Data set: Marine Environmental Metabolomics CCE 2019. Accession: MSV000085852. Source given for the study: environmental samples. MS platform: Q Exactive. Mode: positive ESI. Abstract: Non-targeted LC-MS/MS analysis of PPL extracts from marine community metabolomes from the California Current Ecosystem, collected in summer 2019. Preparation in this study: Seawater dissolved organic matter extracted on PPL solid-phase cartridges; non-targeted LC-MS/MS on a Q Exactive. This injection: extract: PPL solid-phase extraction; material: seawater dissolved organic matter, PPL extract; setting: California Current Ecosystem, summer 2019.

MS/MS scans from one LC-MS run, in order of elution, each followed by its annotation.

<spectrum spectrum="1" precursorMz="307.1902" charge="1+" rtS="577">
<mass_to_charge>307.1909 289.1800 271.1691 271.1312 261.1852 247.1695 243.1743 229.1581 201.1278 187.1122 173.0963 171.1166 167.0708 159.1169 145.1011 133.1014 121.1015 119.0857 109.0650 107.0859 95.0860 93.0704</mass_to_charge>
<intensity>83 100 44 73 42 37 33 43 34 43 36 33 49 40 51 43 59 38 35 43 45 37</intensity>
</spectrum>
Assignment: The ion is C18H27O4+. (p = 1.00).
Peaks: 93.0704 C7H9+ | 95.0860 C7H11+ | 107.0859 C8H11+ | 109.0650 C7H9O+ | 119.0857 C9H11+ | 121.1015 C9H13+ | 159.1169 C12H15+ | 167.0708 C9H11O3+ | 171.1166 C13H15+ | 173.0963 C12H13O+ | 187.1122 C13H15O+ | 201.1278 C14H17O+ | 243.1743 C17H23O+ loss of CH2O2 + H2O | 247.1695 C16H23O2+ loss of C2H4O2 | 261.1852 C17H25O2+ loss of CH2O2 | 271.1691 C18H23O2+ loss of 2 H2O | 289.1800 C18H25O3+ loss of H2O | 307.1909 C18H27O4+ precursor

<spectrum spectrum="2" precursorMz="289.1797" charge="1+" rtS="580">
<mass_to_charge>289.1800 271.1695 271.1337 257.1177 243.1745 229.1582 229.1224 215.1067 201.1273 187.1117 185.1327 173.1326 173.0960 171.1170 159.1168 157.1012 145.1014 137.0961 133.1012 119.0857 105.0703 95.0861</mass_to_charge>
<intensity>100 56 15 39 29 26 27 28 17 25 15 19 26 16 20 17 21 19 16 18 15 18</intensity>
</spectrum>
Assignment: The ion is C18H25O3+. (p = 0.99).
Structure candidates for C18H24O3 [M+H]+, most likely first: 19% CC(=O)C=CC=C(C)C=CC1=C(C)C(=O)C(O)CC1(C)C | 4% CC1C=C2C3C(CCC2(C)C)OC(=O)C32CCC(=O)C12C | 77% something else
Peaks: 95.0861 C7H11+ | 105.0703 C8H9+ | 119.0857 C9H11+ | 137.0961 C9H13O+ | 159.1168 C12H15+ | 171.1170 C13H15+ | 173.0960 C12H13O+ | 173.1326 C13H17+ | 185.1327 C14H17+ | 187.1117 C13H15O+ | 201.1273 C14H17O+ loss of C4H8O2 | 215.1067 C14H15O2+ loss of C4H10O | 229.1224 C15H17O2+ loss of C3H8O | 243.1745 C17H23O+ loss of CH2O2 | 271.1695 C18H23O2+ loss of H2O | 289.1800 C18H25O3+ precursor

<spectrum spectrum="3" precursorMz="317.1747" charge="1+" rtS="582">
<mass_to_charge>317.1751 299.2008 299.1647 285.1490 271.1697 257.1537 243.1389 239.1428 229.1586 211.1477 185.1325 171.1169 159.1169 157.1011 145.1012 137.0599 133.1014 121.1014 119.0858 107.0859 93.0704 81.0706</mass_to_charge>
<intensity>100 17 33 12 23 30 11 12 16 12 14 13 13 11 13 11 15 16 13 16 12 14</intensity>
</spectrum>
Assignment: The ion is C19H25O4+. (p = 1.00).
Peaks: 81.0706 C6H9+ | 93.0704 C7H9+ | 107.0859 C8H11+ | 119.0858 C9H11+ | 121.1014 C9H13+ | 137.0599 C8H9O2+ | 159.1169 C12H15+ | 171.1169 C13H15+ | 185.1325 C14H17+ | 211.1477 C16H19+ | 229.1586 C16H21O+ loss of C3H4O3 | 239.1428 C17H19O+ loss of C2H6O3 | 243.1389 C16H19O2+ loss of C3H6O2 | 257.1537 C17H21O2+ loss of C2H4O2 | 271.1697 C18H23O2+ loss of CH2O2 | 285.1490 C18H21O3+ loss of CH4O | 299.1647 C19H23O3+ loss of H2O | 317.1751 C19H25O4+ precursor

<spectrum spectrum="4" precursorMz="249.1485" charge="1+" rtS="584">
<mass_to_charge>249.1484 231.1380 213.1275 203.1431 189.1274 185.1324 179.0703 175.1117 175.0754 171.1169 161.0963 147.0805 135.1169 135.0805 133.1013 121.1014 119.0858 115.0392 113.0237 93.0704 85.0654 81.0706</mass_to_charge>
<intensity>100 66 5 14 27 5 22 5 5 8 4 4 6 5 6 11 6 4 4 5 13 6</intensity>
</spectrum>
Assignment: The ion is C15H21O3+. (p = 1.00).
Peaks: 81.0706 C6H9+ | 85.0654 C5H9O+ | 93.0704 C7H9+ | 113.0237 C5H5O3+ | 115.0392 C5H7O3+ | 119.0858 C9H11+ | 121.1014 C9H13+ | 135.0805 C9H11O+ | 135.1169 C10H15+ | 147.0805 C10H11O+ | 161.0963 C11H13O+ loss of C4H8O2 | 171.1169 C13H15+ loss of C2H6O3 | 175.0754 C11H11O2+ loss of C4H10O | 175.1117 C12H15O+ loss of C3H6O2 | 179.0703 C10H11O3+ loss of C5H10 | 185.1324 C14H17+ loss of CH2O2 + H2O | 189.1274 C13H17O+ loss of C2H4O2 | 203.1431 C14H19O+ loss of CH2O2 | 213.1275 C15H17O+ loss of 2 H2O | 231.1380 C15H19O2+ loss of H2O | 249.1484 C15H21O3+ precursor

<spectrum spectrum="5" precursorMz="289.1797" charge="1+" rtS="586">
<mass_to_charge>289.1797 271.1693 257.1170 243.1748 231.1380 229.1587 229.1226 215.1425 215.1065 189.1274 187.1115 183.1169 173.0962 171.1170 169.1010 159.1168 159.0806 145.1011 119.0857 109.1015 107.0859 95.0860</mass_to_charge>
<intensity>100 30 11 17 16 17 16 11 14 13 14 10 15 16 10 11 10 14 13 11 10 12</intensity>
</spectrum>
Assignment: The ion is C18H25O3+. (p = 1.00).
Peaks: 95.0860 C7H11+ | 107.0859 C8H11+ | 109.1015 C8H13+ | 119.0857 C9H11+ | 159.0806 C11H11O+ | 159.1168 C12H15+ | 169.1010 C13H13+ | 171.1170 C13H15+ | 173.0962 C12H13O+ | 183.1169 C14H15+ | 187.1115 C13H15O+ | 189.1274 C13H17O+ | 215.1065 C14H15O2+ loss of C4H10O | 229.1226 C15H17O2+ loss of C3H8O | 229.1587 C16H21O+ loss of C2H4O2 | 231.1380 C15H19O2+ loss of C3H6O | 243.1748 C17H23O+ loss of CH2O2 | 271.1693 C18H23O2+ loss of H2O | 289.1797 C18H25O3+ precursor

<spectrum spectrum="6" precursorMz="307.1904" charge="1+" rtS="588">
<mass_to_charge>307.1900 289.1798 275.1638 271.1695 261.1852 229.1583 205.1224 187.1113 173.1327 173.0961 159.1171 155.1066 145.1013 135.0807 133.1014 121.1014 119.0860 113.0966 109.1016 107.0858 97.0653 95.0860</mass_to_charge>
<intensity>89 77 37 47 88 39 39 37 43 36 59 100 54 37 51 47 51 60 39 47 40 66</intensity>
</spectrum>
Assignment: The ion is C18H27O4+. (p = 0.99).
Peaks: 95.0860 C7H11+ | 97.0653 C6H9O+ | 107.0858 C8H11+ | 109.1016 C8H13+ | 113.0966 C7H13O+ | 119.0860 C9H11+ | 121.1014 C9H13+ | 135.0807 C9H11O+ | 155.1066 C9H15O2+ | 159.1171 C12H15+ | 173.0961 C12H13O+ | 173.1327 C13H17+ | 187.1113 C13H15O+ | 205.1224 C13H17O2+ | 261.1852 C17H25O2+ loss of CH2O2 | 271.1695 C18H23O2+ loss of 2 H2O | 289.1798 C18H25O3+ loss of H2O | 307.1900 C18H27O4+ precursor

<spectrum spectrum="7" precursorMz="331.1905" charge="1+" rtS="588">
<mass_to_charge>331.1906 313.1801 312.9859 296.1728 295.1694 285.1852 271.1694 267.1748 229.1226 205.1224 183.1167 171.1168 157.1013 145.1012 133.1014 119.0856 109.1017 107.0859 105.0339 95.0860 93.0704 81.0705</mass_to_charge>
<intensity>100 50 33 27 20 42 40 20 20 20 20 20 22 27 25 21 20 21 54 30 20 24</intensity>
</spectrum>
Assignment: The ion is C20H27O4+. (p = 1.00).
Peaks: 81.0705 C6H9+ | 93.0704 C7H9+ | 95.0860 C7H11+ | 105.0339 C7H5O+ | 107.0859 C8H11+ | 109.1017 C8H13+ | 119.0856 C9H11+ | 171.1168 C13H15+ | 183.1167 C14H15+ | 205.1224 C13H17O2+ | 229.1226 C15H17O2+ | 267.1748 C19H23O+ loss of CH2O2 + H2O | 271.1694 C18H23O2+ loss of C2H4O2 | 285.1852 C19H25O2+ loss of CH2O2 | 295.1694 C20H23O2+ loss of 2 H2O | 313.1801 C20H25O3+ loss of H2O | 331.1906 C20H27O4+ precursor

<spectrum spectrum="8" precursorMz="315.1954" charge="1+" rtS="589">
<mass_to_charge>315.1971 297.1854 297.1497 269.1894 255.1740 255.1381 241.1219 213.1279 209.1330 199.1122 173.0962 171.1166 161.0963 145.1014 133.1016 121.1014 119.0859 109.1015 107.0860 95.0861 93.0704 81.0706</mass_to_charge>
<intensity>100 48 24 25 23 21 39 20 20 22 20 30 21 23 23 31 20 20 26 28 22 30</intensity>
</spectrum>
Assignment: The ion is C20H27O3+. (p = 1.00).
Peaks: 81.0706 C6H9+ | 93.0704 C7H9+ | 95.0861 C7H11+ | 107.0860 C8H11+ | 109.1015 C8H13+ | 119.0859 C9H11+ | 121.1014 C9H13+ | 161.0963 C11H13O+ | 171.1166 C13H15+ | 173.0962 C12H13O+ | 199.1122 C14H15O+ | 209.1330 C16H17+ | 213.1279 C15H17O+ | 255.1381 C17H19O2+ loss of C3H8O | 297.1854 C20H25O2+ loss of H2O | 315.1971 C20H27O3+ precursor

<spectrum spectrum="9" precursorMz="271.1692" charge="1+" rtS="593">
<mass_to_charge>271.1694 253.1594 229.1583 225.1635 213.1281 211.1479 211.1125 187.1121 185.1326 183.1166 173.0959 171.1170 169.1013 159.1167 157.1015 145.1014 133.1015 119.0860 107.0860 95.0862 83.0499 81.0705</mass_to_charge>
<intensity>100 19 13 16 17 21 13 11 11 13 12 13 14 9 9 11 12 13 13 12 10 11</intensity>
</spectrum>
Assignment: The ion is C18H23O2+. (p = 1.00).
Peaks: 81.0705 C6H9+ | 83.0499 C5H7O+ | 95.0862 C7H11+ | 107.0860 C8H11+ | 119.0860 C9H11+ | 159.1167 C12H15+ | 169.1013 C13H13+ | 171.1170 C13H15+ | 173.0959 C12H13O+ loss of C6H10O | 183.1166 C14H15+ loss of C4H8O2 | 185.1326 C14H17+ loss of C4H6O2 | 187.1121 C13H15O+ loss of C5H8O | 211.1125 C15H15O+ loss of C3H8O | 211.1479 C16H19+ loss of C2H4O2 | 213.1281 C15H17O+ loss of C3H6O | 225.1635 C17H21+ loss of CH2O2 | 229.1583 C16H21O+ loss of C2H2O | 253.1594 C18H21O+ loss of H2O | 271.1694 C18H23O2+ precursor

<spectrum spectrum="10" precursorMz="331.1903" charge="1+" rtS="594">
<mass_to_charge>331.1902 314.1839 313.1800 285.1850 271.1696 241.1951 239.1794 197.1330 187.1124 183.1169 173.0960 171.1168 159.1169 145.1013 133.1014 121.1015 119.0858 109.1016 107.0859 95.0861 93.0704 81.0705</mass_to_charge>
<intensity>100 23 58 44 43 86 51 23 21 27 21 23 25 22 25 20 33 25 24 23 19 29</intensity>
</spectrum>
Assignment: The ion is C20H27O4+. (p = 1.00).
Peaks: 81.0705 C6H9+ | 93.0704 C7H9+ | 95.0861 C7H11+ | 107.0859 C8H11+ | 109.1016 C8H13+ | 119.0858 C9H11+ | 121.1015 C9H13+ | 159.1169 C12H15+ | 171.1168 C13H15+ | 173.0960 C12H13O+ | 183.1169 C14H15+ | 187.1124 C13H15O+ | 197.1330 C15H17+ | 239.1794 C18H23+ loss of C2H4O4 | 241.1951 C18H25+ loss of C2H2O4 | 271.1696 C18H23O2+ loss of C2H4O2 | 285.1850 C19H25O2+ loss of CH2O2 | 313.1800 C20H25O3+ loss of H2O | 331.1902 C20H27O4+ precursor

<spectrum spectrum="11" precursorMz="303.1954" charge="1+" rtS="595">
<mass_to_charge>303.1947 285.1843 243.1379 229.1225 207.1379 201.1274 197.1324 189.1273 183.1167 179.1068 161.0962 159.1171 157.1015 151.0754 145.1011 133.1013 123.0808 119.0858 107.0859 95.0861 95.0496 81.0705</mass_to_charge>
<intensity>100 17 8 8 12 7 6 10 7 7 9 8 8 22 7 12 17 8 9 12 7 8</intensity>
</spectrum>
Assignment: The ion is C19H27O3+. (p = 1.00).
Peaks: 81.0705 C6H9+ | 95.0496 C6H7O+ | 95.0861 C7H11+ | 107.0859 C8H11+ | 119.0858 C9H11+ | 123.0808 C8H11O+ | 151.0754 C9H11O2+ | 159.1171 C12H15+ | 161.0962 C11H13O+ | 179.1068 C11H15O2+ | 183.1167 C14H15+ | 189.1273 C13H17O+ | 197.1324 C15H17+ | 201.1274 C14H17O+ | 207.1379 C13H19O2+ loss of C6H8O | 229.1225 C15H17O2+ loss of C4H10O | 243.1379 C16H19O2+ loss of C3H8O | 303.1947 C19H27O3+ precursor

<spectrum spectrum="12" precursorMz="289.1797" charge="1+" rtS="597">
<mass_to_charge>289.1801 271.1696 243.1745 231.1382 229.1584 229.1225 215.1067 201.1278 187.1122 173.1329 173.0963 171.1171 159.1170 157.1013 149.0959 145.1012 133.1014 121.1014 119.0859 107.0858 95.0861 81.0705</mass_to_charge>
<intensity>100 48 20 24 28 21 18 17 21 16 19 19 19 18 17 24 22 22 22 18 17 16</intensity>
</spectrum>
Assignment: The ion is C18H25O3+. (p = 0.97).
Peaks: 81.0705 C6H9+ | 95.0861 C7H11+ | 107.0858 C8H11+ | 119.0859 C9H11+ | 121.1014 C9H13+ | 149.0959 C10H13O+ | 159.1170 C12H15+ | 171.1171 C13H15+ | 173.0963 C12H13O+ | 173.1329 C13H17+ | 187.1122 C13H15O+ | 201.1278 C14H17O+ loss of C4H8O2 | 215.1067 C14H15O2+ loss of C4H10O | 229.1225 C15H17O2+ loss of C3H8O | 229.1584 C16H21O+ loss of C2H4O2 | 231.1382 C15H19O2+ loss of C3H6O | 243.1745 C17H23O+ loss of CH2O2 | 271.1696 C18H23O2+ loss of H2O | 289.1801 C18H25O3+ precursor

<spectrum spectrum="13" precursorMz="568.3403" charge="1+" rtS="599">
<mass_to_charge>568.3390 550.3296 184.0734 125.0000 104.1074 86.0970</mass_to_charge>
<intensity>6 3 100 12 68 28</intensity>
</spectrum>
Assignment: Lipid: LPC 22:6 (C30H50NO7P, [M+H]+).
Peaks: 86.0970 C5H12N+ | 104.1074 C5H14NO+ | 125.0000 C2H6O4P+ | 184.0734 C5H15NO4P+ | 568.3390 C30H51NO7P+ precursor

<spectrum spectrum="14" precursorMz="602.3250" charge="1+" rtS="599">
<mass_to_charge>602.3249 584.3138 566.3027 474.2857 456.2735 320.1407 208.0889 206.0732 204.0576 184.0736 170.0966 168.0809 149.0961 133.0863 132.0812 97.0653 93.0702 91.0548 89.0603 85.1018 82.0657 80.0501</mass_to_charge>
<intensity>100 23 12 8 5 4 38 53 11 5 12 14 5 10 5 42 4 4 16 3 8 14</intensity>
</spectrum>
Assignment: Formula C33H48NO7P ([M+H]+), rings plus double bonds: 11. No structure assigned.
Peaks: 80.0501 C5H6N+ | 82.0657 C5H8N+ | 85.1018 C6H13+ | 91.0548 C7H7+ | 93.0702 C7H9+ | 97.0653 C6H9O+ | 132.0812 C9H10N+ | 149.0961 C10H13O+ | 168.0809 C12H10N+ | 170.0966 C12H12N+ | 184.0736 C5H15NO4P+ | 566.3027 C33H45NO5P+ loss of 2 H2O | 584.3138 C33H47NO6P+ loss of H2O | 602.3249 C33H49NO7P+ precursor

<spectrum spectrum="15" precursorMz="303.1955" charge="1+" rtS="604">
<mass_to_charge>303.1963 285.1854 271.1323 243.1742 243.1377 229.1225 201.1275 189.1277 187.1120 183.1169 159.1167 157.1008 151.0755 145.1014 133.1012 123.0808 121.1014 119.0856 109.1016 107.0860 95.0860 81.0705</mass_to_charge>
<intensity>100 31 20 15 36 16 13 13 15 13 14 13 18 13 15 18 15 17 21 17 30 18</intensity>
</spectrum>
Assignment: The ion is C19H27O3+. (p = 1.00).
Peaks: 81.0705 C6H9+ | 95.0860 C7H11+ | 107.0860 C8H11+ | 109.1016 C8H13+ | 119.0856 C9H11+ | 121.1014 C9H13+ | 123.0808 C8H11O+ | 151.0755 C9H11O2+ | 159.1167 C12H15+ | 183.1169 C14H15+ | 187.1120 C13H15O+ | 189.1277 C13H17O+ | 201.1275 C14H17O+ | 229.1225 C15H17O2+ loss of C4H10O | 243.1377 C16H19O2+ loss of C3H8O | 243.1742 C17H23O+ loss of C2H4O2 | 285.1854 C19H25O2+ loss of H2O | 303.1963 C19H27O3+ precursor

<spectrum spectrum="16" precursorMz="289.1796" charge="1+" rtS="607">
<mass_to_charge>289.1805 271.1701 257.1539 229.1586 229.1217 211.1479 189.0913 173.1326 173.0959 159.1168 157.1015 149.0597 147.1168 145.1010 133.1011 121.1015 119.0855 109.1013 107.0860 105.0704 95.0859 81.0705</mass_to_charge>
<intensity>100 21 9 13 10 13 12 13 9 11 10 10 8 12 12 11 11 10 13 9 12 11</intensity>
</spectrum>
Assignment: The ion is C18H25O3+. (p = 0.98).
Peaks: 81.0705 C6H9+ | 95.0859 C7H11+ | 105.0704 C8H9+ | 107.0860 C8H11+ | 109.1013 C8H13+ | 119.0855 C9H11+ | 121.1015 C9H13+ | 147.1168 C11H15+ | 149.0597 C9H9O2+ | 159.1168 C12H15+ | 173.0959 C12H13O+ | 173.1326 C13H17+ | 189.0913 C12H13O2+ | 211.1479 C16H19+ loss of C2H6O3 | 229.1586 C16H21O+ loss of C2H4O2 | 257.1539 C17H21O2+ loss of CH4O | 271.1701 C18H23O2+ loss of H2O | 289.1805 C18H25O3+ precursor

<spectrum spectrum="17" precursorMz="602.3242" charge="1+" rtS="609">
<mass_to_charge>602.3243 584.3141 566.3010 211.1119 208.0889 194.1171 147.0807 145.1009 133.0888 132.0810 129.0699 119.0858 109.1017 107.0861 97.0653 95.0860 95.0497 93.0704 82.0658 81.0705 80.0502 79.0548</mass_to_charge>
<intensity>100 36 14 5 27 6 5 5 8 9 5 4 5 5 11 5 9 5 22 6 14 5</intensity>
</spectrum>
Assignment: Formula C33H40FN7O3 ([M+H]+), rings plus double bonds: 17. No structure assigned.
Peaks: 81.0705 C6H9+ | 82.0658 C5H8N+ | 95.0860 C7H11+ | 97.0653 C6H9O+ | 109.1017 C8H13+ | 119.0858 C9H11+ | 129.0699 C10H9+ | 132.0810 C9H10N+ | 147.0807 C10H11O+ | 208.0889 C10H11FN3O+ | 211.1119 C15H15O+ | 566.3010 C33H38N6O3+• | 584.3141 C33H39FN7O2+ loss of H2O | 602.3243 C33H41FN7O3+ precursor

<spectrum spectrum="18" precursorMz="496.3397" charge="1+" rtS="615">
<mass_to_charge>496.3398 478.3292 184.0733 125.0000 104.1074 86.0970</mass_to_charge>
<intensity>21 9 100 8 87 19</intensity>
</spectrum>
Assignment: LPC 16:0, C24H50NO7P, [M+H]+; lysophosphatidylcholine by its class-specific fragments.
Peaks: 86.0970 C5H12N+ | 104.1074 C5H14NO+ | 125.0000 C2H6O4P+ | 184.0733 C5H15NO4P+ | 478.3292 C24H49NO6P+ loss of H2O | 496.3398 C24H51NO7P+ precursor

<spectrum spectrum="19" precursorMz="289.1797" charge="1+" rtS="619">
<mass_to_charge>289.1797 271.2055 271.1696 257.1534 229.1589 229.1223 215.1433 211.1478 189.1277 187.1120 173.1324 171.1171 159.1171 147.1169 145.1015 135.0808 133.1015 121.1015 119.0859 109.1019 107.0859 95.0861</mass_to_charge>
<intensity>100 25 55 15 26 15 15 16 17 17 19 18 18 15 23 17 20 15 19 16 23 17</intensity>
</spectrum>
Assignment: The ion is C18H25O3+. (p = 1.00).
Peaks: 95.0861 C7H11+ | 107.0859 C8H11+ | 109.1019 C8H13+ | 119.0859 C9H11+ | 121.1015 C9H13+ | 135.0808 C9H11O+ | 147.1169 C11H15+ | 159.1171 C12H15+ | 171.1171 C13H15+ | 173.1324 C13H17+ | 187.1120 C13H15O+ | 189.1277 C13H17O+ | 211.1478 C16H19+ loss of C2H6O3 | 215.1433 C15H19O+ loss of C3H6O2 | 229.1223 C15H17O2+ loss of C3H8O | 229.1589 C16H21O+ loss of C2H4O2 | 257.1534 C17H21O2+ loss of CH4O | 271.1696 C18H23O2+ loss of H2O | 289.1797 C18H25O3+ precursor

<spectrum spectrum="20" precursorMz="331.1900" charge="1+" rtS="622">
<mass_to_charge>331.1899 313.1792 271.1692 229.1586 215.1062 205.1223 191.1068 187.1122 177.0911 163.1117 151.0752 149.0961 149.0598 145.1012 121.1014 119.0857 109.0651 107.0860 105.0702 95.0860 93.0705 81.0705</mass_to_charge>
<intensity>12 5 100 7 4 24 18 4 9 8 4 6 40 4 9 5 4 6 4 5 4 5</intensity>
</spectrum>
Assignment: The ion is C20H27O4+. (p = 1.00).
Peaks: 81.0705 C6H9+ | 95.0860 C7H11+ | 107.0860 C8H11+ | 109.0651 C7H9O+ | 119.0857 C9H11+ | 121.1014 C9H13+ | 149.0598 C9H9O2+ | 149.0961 C10H13O+ | 163.1117 C11H15O+ | 177.0911 C11H13O2+ | 187.1122 C13H15O+ | 191.1068 C12H15O2+ | 205.1223 C13H17O2+ | 229.1586 C16H21O+ | 271.1692 C18H23O2+ loss of C2H4O2 | 331.1899 C20H27O4+ precursor

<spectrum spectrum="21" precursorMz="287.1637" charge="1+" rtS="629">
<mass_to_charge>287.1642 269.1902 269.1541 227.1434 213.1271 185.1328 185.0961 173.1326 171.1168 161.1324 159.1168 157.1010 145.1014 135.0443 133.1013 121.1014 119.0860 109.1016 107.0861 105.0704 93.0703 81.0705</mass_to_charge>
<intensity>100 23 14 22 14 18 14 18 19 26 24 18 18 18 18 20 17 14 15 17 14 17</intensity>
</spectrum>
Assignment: The ion is C18H23O3+. (p = 1.00).
Peaks: 81.0705 C6H9+ | 93.0703 C7H9+ | 105.0704 C8H9+ | 107.0861 C8H11+ | 109.1016 C8H13+ | 119.0860 C9H11+ | 121.1014 C9H13+ | 135.0443 C8H7O2+ | 159.1168 C12H15+ | 161.1324 C12H17+ | 171.1168 C13H15+ | 173.1326 C13H17+ | 185.0961 C13H13O+ | 185.1328 C14H17+ | 213.1271 C15H17O+ loss of C3H6O2 | 227.1434 C16H19O+ loss of C2H4O2 | 269.1541 C18H21O2+ loss of H2O | 287.1642 C18H23O3+ precursor

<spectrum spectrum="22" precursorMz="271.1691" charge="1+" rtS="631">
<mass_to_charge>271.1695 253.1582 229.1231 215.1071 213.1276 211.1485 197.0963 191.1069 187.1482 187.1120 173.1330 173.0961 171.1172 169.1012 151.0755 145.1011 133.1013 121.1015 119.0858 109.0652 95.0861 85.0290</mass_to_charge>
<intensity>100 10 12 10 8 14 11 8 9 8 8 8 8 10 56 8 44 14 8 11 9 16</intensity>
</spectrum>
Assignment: The ion is C18H23O2+. (p = 1.00).
Peaks: 85.0290 C4H5O2+ | 95.0861 C7H11+ | 109.0652 C7H9O+ | 119.0858 C9H11+ | 121.1015 C9H13+ | 151.0755 C9H11O2+ | 169.1012 C13H13+ | 171.1172 C13H15+ | 173.0961 C12H13O+ loss of C6H10O | 173.1330 C13H17+ loss of C5H6O2 | 187.1120 C13H15O+ loss of C5H8O | 187.1482 C14H19+ loss of C4H4O2 | 191.1069 C12H15O2+ loss of C6H8 | 197.0963 C14H13O+ loss of C4H10O | 211.1485 C16H19+ loss of C2H4O2 | 213.1276 C15H17O+ loss of C3H6O | 215.1071 C14H15O2+ loss of C4H8 | 229.1231 C15H17O2+ loss of C3H6 | 271.1695 C18H23O2+ precursor

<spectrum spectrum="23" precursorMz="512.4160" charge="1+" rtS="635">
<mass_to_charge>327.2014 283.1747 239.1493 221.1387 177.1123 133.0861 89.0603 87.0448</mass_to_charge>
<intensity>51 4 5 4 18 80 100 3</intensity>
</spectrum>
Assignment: Likely formula C26H54O8 ([M+NH4]+, ion C26H58NO8+). (p = 0.96).
Structure candidates for C26H54O8 [M+NH4]+, most likely first: 30% Dodecylheptaglycol, CCCCCCCCCCCCOCCOCCOCCOCCOCCOCCOCCO | 5% CCCCCCCCCCC(C)OCCOCCOCCOCCOCCOCCOCCO (in silico) | 65% something else
Peaks: 89.0603 C4H9O2+ | 177.1123 C8H17O4+ | 239.1493 C10H23O6+ | 327.2014 C14H31O8+

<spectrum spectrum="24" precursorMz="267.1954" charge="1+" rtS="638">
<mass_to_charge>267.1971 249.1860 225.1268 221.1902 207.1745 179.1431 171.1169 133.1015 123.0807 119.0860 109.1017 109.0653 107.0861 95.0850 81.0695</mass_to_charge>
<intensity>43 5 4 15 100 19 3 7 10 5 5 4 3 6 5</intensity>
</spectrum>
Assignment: The ion is C16H27O3+. (p = 1.00).
Peaks: 81.0695 C6H9+ | 95.0850 C7H11+ | 109.0653 C7H9O+ | 109.1017 C8H13+ | 119.0860 C9H11+ | 123.0807 C8H11O+ | 179.1431 C12H19O+ loss of C4H8O2 | 207.1745 C14H23O+ loss of C2H4O2 | 221.1902 C15H25O+ loss of CH2O2 | 249.1860 C16H25O2+ loss of H2O | 267.1971 C16H27O3+ precursor

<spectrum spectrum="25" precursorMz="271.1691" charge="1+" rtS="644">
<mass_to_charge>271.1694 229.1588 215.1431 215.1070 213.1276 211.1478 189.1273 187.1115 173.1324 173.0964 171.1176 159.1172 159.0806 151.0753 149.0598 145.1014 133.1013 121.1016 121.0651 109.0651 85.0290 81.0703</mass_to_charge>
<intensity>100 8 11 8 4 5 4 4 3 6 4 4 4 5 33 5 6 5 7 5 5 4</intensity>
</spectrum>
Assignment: The ion is C18H23O2+. (p = 1.00).
Peaks: 81.0703 C6H9+ | 85.0290 C4H5O2+ | 109.0651 C7H9O+ | 121.0651 C8H9O+ | 121.1016 C9H13+ | 149.0598 C9H9O2+ | 151.0753 C9H11O2+ | 159.0806 C11H11O+ | 159.1172 C12H15+ | 171.1176 C13H15+ | 173.0964 C12H13O+ loss of C6H10O | 173.1324 C13H17+ loss of C5H6O2 | 187.1115 C13H15O+ loss of C5H8O | 189.1273 C13H17O+ loss of C5H6O | 211.1478 C16H19+ loss of C2H4O2 | 213.1276 C15H17O+ loss of C3H6O | 215.1070 C14H15O2+ loss of C4H8 | 215.1431 C15H19O+ loss of C3H4O | 229.1588 C16H21O+ loss of C2H2O | 271.1694 C18H23O2+ precursor
